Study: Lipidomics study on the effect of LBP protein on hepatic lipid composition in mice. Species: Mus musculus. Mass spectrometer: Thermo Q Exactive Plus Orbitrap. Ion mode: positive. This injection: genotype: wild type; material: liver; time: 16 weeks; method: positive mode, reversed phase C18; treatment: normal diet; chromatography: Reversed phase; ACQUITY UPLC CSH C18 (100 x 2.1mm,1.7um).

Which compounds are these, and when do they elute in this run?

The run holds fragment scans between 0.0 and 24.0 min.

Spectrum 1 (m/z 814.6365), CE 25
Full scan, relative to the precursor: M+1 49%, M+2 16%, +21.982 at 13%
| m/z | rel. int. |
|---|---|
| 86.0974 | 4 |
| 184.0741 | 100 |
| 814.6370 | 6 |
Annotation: C46H89NO8P+; most likely C46H88NO8P as [M+H]+. No structure assigned. Likely class: Glycerophospholipids. RT 11.5 min.
Peaks:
- 814.6370 C46H89NO8P+ (precursor)
- 184.0741 C5H15NO4P+
- 86.0974 C5H12N+

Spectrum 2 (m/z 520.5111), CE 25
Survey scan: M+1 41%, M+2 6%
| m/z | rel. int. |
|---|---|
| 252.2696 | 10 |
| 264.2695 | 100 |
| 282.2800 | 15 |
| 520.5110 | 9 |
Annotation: Fragments are those of a ceramide. Mass fits Cer 18:1;O2/16:0, C34H67NO3, as [M+H-H2O]+. RT 10.4 min.

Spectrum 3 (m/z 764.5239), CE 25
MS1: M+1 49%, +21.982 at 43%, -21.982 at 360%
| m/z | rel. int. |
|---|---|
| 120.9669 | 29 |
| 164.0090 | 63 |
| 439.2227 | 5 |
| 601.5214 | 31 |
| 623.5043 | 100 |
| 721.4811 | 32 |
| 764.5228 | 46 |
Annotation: C41H76NNaO8P+; most likely C41H76NO8P as [M+Na]+. No structure assigned. Likely class: Glycerophospholipids. RT 9.7 min.
Peaks:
- 764.5228 C41H76NNaO8P+ (precursor)
- 623.5043 C39H68NaO4+
- 601.5214 C37H70NaO4+
- 164.0090 C2H8NNaO4P+

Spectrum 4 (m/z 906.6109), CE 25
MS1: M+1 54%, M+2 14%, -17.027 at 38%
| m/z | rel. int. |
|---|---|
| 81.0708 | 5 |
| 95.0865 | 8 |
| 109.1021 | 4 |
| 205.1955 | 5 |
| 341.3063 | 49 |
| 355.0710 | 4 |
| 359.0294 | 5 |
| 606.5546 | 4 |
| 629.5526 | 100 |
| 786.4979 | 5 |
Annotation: Lipid: PI 38:3 (C47H85O13P, [M+NH4]+). Only the total of carbons and double bonds is known. RT 9.8 min.
Peaks:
- 109.1021 C8H13+
- 95.0865 C7H11+
- 81.0708 C6H9+

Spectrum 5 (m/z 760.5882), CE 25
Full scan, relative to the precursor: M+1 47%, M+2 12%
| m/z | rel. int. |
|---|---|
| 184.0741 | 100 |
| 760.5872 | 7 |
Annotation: C42H83NO8P+; most likely C42H82NO8P as [M+H]+. No structure assigned. Likely class: Glycerophospholipids. RT 10.2 min.
Peaks:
- 760.5872 C42H83NO8P+ (precursor)
- 184.0741 C5H15NO4P+

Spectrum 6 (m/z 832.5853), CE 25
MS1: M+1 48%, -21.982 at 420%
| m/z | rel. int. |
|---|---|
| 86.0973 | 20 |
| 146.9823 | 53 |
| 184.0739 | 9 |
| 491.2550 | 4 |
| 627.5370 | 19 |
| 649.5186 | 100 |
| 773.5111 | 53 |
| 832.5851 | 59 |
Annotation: C46H84NNaO8P+; most likely C46H84NO8P as [M+Na]+. No structure assigned. Likely class: Glycerophospholipids. RT 9.6 min.
Peaks:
- 832.5851 C46H84NNaO8P+ (precursor)
- 627.5370 C39H72NaO4+
- 146.9823 C2H5NaO4P+
- 86.0973 C5H12N+

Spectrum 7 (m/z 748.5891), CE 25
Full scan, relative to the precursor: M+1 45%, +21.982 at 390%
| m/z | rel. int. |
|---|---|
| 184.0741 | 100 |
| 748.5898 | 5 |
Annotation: C41H83NO8P+; most likely C41H82NO8P as [M+H]+. No structure assigned. Likely class: Glycerophospholipids. RT 10.6 min.
Peaks:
- 748.5898 C41H83NO8P+ (precursor)
- 184.0741 C5H15NO4P+

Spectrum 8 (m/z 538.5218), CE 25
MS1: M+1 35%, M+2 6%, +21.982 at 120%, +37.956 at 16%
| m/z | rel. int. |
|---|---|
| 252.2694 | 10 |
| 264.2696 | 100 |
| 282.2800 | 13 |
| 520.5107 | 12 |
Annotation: Lipid: Cer 18:1;O2/16:0 (C34H67NO3, [M+H]+). Double-bond positions are not determined. RT 10.4 min.

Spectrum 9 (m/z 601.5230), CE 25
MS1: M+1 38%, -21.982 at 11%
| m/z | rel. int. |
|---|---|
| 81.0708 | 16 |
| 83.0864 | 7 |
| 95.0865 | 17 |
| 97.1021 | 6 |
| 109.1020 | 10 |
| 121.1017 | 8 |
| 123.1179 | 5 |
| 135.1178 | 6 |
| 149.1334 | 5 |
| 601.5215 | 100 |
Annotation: C39H69O4+; most likely C39H70O5 as [M+H-H2O]+. No structure assigned. Likely class: Glycerolipids. RT 11.6 min.
Peaks:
- 601.5215 C39H69O4+ (precursor)
- 149.1334 C11H17+
- 135.1178 C10H15+
- 123.1179 C9H15+
- 121.1017 C9H13+
- 109.1020 C8H13+
- 97.1021 C7H13+
- 95.0865 C7H11+
- 83.0864 C6H11+
- 81.0708 C6H9+

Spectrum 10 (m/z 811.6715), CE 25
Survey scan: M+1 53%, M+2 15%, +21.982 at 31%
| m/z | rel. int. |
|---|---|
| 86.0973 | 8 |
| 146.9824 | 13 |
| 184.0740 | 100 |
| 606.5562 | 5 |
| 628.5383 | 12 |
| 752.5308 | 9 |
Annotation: Lipid SM 42:3;O2 (C47H91N2O6P, [M+H]+); chains and positions are not fixed. RT 11.4 min.
Peaks:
- 184.0740 C5H15NO4P+
- 86.0973 C5H12N+

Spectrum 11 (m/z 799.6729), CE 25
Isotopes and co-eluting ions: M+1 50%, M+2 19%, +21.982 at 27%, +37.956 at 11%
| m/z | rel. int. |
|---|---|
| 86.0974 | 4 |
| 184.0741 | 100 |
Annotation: Lipid SM 41:2;O2 (C46H91N2O6P, [M+H]+); chains and positions are not fixed. RT 11.8 min.
Peaks:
- 184.0741 C5H15NO4P+
- 86.0974 C5H12N+

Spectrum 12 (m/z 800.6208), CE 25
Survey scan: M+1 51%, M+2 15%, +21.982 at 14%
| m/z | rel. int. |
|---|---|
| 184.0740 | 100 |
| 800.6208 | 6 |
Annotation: C45H87NO8P+; most likely C45H86NO8P as [M+H]+. No structure assigned. Likely class: Glycerophospholipids. RT 11.0 min.
Peaks:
- 800.6208 C45H87NO8P+ (precursor)
- 184.0740 C5H15NO4P+

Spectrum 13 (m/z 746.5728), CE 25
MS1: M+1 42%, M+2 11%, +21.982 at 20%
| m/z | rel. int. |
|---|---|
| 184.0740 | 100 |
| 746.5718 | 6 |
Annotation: C41H81NO8P+; most likely C41H80NO8P as [M+H]+. No structure assigned. Likely class: Glycerophospholipids. RT 9.6 min.
Peaks:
- 746.5718 C41H81NO8P+ (precursor)
- 184.0740 C5H15NO4P+

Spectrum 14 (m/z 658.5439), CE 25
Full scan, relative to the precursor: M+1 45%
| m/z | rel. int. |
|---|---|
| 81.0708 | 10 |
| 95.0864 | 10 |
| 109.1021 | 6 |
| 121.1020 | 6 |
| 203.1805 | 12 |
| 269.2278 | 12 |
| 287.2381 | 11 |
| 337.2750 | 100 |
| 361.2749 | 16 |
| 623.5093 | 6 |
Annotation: DG 18:2_20:4, C41H68O5, [M+NH4]+; diacylglycerol by its class-specific fragments. Chain lengths come from the fragments; sn-positions and double-bond positions are open. RT 10.4 min.
Peaks:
- 623.5093 C41H67O4+ (loss of H2O + NH3)
- 269.2278 C20H29+
- 203.1805 C15H23+
- 121.1020 C9H13+
- 109.1021 C8H13+
- 95.0864 C7H11+
- 81.0708 C6H9+

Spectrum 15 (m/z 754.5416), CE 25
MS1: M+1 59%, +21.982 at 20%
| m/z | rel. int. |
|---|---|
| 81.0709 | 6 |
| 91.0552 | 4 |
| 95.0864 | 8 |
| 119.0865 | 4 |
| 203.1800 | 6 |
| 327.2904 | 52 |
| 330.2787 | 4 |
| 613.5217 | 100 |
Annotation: phosphatidylethanolamine; PE 37:4; C42H76NO8P; [M+H]+. RT 9.9 min.
Peaks:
- 119.0865 C9H11+
- 95.0864 C7H11+
- 91.0552 C7H7+
- 81.0709 C6H9+

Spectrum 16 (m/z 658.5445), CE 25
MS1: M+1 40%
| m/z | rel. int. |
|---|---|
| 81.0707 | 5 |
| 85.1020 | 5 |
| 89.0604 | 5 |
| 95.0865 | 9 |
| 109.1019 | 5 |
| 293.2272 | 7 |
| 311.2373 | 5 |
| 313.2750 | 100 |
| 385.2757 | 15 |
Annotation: Lipid: DG 16:0_22:6 (C41H68O5, [M+NH4]+). Double-bond positions are not determined. RT 10.9 min.
Peaks:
- 385.2757 C25H37O3+
- 109.1019 C8H13+
- 95.0865 C7H11+
- 85.1020 C6H13+
- 81.0707 C6H9+

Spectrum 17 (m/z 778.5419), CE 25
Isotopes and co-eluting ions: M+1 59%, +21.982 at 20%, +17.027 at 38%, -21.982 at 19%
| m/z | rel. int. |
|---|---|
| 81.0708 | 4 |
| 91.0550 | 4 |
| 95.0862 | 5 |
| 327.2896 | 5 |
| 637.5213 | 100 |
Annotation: PE 39:6, C44H76NO8P, [M+H]+; phosphatidylethanolamine by its class-specific fragments. Only the total of carbons and double bonds is known. RT 9.6 min.
Peaks:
- 95.0862 C7H11+
- 91.0550 C7H7+
- 81.0708 C6H9+

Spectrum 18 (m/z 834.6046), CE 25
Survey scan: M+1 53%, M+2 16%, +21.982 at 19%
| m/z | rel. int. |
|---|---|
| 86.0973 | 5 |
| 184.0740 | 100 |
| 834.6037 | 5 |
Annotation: C48H85NO8P+; most likely C48H84NO8P as [M+H]+. No structure assigned. Likely class: Glycerophospholipids. RT 9.8 min.
Peaks:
- 834.6037 C48H85NO8P+ (precursor)
- 184.0740 C5H15NO4P+
- 86.0973 C5H12N+

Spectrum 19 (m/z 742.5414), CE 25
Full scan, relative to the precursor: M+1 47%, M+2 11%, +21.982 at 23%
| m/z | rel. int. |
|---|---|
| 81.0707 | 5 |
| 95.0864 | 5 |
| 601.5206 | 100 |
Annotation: Fragments are those of a phosphatidylethanolamine. Mass fits PE 36:3, C41H76NO8P, as [M+H]+. RT 9.6 min.
Peaks:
- 95.0864 C7H11+
- 81.0707 C6H9+

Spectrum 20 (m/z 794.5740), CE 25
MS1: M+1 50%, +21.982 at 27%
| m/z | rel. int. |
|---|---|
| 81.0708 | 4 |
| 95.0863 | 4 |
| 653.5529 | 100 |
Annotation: [M+H]+ of PE 40:5, C45H80NO8P (rule-based lipid annotation). RT 11.0 min.
Peaks:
- 95.0863 C7H11+
- 81.0708 C6H9+

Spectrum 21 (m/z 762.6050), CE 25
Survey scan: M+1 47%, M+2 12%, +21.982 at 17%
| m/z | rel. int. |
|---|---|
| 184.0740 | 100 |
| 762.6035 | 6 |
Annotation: Lipid PC 34:0 (C42H84NO8P, [M+H]+); chains and positions are not fixed. RT 11.2 min.
Peaks:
- 762.6035 C42H85NO8P+ (precursor)
- 184.0740 C5H15NO4P+

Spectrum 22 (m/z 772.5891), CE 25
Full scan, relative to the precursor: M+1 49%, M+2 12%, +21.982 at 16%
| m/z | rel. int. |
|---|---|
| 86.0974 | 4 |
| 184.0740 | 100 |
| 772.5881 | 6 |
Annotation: C43H83NO8P+; most likely C43H82NO8P as [M+H]+. No structure assigned. Likely class: Glycerophospholipids. RT 9.8 min.
Peaks:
- 772.5881 C43H83NO8P+ (precursor)
- 184.0740 C5H15NO4P+
- 86.0974 C5H12N+

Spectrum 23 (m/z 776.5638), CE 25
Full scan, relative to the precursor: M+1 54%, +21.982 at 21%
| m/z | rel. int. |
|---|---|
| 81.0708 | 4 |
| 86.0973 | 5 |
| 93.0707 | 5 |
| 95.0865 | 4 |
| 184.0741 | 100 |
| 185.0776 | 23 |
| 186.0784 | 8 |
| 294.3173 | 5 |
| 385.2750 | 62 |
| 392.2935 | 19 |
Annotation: Composition C45H79NO7P+; not identified further. Likely class: Glycerophospholipids. RT 10.7 min.
Peaks:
- 385.2750 C18H42O6P+
- 294.3173 C20H40N+
- 184.0741 C5H15NO4P+
- 95.0865 C7H11+
- 93.0707 C7H9+
- 86.0973 C5H12N+
- 81.0708 C6H9+

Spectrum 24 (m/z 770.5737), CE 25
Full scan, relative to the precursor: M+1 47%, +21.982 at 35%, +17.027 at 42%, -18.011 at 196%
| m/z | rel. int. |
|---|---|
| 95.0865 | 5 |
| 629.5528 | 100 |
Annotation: Lipid: PE 38:3 (C43H80NO8P, [M+H]+). Only the total of carbons and double bonds is known. RT 11.1 min.
Peaks:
- 95.0865 C7H11+

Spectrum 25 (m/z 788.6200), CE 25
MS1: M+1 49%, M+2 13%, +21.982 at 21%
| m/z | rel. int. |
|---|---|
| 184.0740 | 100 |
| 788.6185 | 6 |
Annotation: C44H87NO8P+; most likely C44H86NO8P as [M+H]+. No structure assigned. Likely class: Glycerophospholipids. RT 11.4 min.
Peaks:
- 788.6185 C44H87NO8P+ (precursor)
- 184.0740 C5H15NO4P+

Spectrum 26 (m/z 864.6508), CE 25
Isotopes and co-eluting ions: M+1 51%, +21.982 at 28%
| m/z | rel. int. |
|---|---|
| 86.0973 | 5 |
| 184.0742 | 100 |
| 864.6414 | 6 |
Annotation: C50H91NO8P+; most likely C50H90NO8P as [M+H]+. No structure assigned. Likely class: Glycerophospholipids. RT 11.3 min.
Peaks:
- 184.0742 C5H15NO4P+
- 86.0973 C5H12N+

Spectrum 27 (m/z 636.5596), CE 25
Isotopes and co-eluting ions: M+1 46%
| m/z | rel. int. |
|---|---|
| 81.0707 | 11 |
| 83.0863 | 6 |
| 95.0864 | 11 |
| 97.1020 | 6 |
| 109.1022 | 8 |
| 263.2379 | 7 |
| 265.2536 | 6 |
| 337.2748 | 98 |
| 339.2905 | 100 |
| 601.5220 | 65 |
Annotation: [M+NH4]+ of DG 18:1_18:2, C39H70O5 (rule-based lipid annotation). Chain lengths come from the fragments; sn-positions and double-bond positions are open. RT 11.7 min.
Peaks:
- 601.5220 C39H69O4+ (loss of H2O + NH3)
- 109.1022 C8H13+
- 97.1020 C7H13+
- 95.0864 C7H11+
- 83.0863 C6H11+
- 81.0707 C6H9+

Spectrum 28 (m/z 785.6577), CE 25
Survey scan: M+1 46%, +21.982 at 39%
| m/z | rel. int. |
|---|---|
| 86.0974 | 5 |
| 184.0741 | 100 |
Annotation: C45H90N2O6P+; most likely C45H89N2O6P as [M+H]+. No structure assigned. RT 11.3 min.
Peaks:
- 184.0741 C5H15NO4P+
- 86.0974 C5H12N+

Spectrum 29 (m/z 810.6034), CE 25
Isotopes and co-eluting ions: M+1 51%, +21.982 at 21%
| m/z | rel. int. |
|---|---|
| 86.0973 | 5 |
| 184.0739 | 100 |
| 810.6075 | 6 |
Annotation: C46H85NO8P+; most likely C46H84NO8P as [M+H]+. No structure assigned. Likely class: Glycerophospholipids. RT 9.6 min.
Peaks:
- 810.6075 C46H85NO8P+ (precursor)
- 184.0739 C5H15NO4P+
- 86.0973 C5H12N+

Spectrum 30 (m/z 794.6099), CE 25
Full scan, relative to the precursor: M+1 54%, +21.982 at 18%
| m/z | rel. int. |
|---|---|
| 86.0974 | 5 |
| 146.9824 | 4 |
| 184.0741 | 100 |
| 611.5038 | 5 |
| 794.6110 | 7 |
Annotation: C46H85NO7P+; most likely C46H84NO7P as [M+H]+. No structure assigned. Likely class: Glycerophospholipids. RT 9.8 min.
Peaks:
- 794.6110 C46H85NO7P+ (precursor)
- 184.0741 C5H15NO4P+
- 86.0974 C5H12N+

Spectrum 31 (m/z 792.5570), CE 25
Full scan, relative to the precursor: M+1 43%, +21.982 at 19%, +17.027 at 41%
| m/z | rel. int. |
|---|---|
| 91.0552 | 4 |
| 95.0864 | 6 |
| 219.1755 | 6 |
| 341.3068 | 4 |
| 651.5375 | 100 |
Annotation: [M+H]+ of PE 40:6, C45H78NO8P (rule-based lipid annotation). RT 10.3 min.
Peaks:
- 341.3068 C21H41O3+
- 219.1755 C15H23O+
- 95.0864 C7H11+
- 91.0552 C7H7+

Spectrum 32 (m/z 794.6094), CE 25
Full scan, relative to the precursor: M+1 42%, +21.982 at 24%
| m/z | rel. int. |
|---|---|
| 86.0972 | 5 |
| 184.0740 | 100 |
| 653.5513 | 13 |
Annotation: ether phosphatidylcholine; PC O-38:5; C46H84NO7P; [M+H]+. Sum composition; the individual chains are not resolved. RT 10.8 min.
Peaks:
- 653.5513 C36H78O7P+
- 184.0740 C5H15NO4P+
- 86.0972 C5H12N+

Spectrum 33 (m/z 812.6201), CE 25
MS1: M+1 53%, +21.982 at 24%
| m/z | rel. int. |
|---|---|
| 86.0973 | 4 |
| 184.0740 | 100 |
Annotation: Lipid PC 38:3 (C46H86NO8P, [M+H]+); chains and positions are not fixed. RT 10.7 min.
Peaks:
- 184.0740 C5H15NO4P+
- 86.0973 C5H12N+

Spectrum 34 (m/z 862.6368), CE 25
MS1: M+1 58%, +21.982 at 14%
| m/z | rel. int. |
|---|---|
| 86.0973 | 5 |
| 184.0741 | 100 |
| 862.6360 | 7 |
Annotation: C50H89NO8P+; most likely C50H88NO8P as [M+H]+. No structure assigned. Likely class: Glycerophospholipids. RT 11.0 min.
Peaks:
- 862.6360 C50H89NO8P+ (precursor)
- 184.0741 C5H15NO4P+
- 86.0973 C5H12N+

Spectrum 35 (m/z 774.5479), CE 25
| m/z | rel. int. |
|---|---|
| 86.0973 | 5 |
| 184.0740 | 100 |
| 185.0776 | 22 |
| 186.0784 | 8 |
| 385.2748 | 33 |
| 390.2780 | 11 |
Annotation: Composition C45H77NO7P+; not identified further. Likely class: Glycerophospholipids. RT 9.6 min.
Peaks:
- 385.2748 C18H42O6P+
- 184.0740 C5H15NO4P+
- 86.0973 C5H12N+
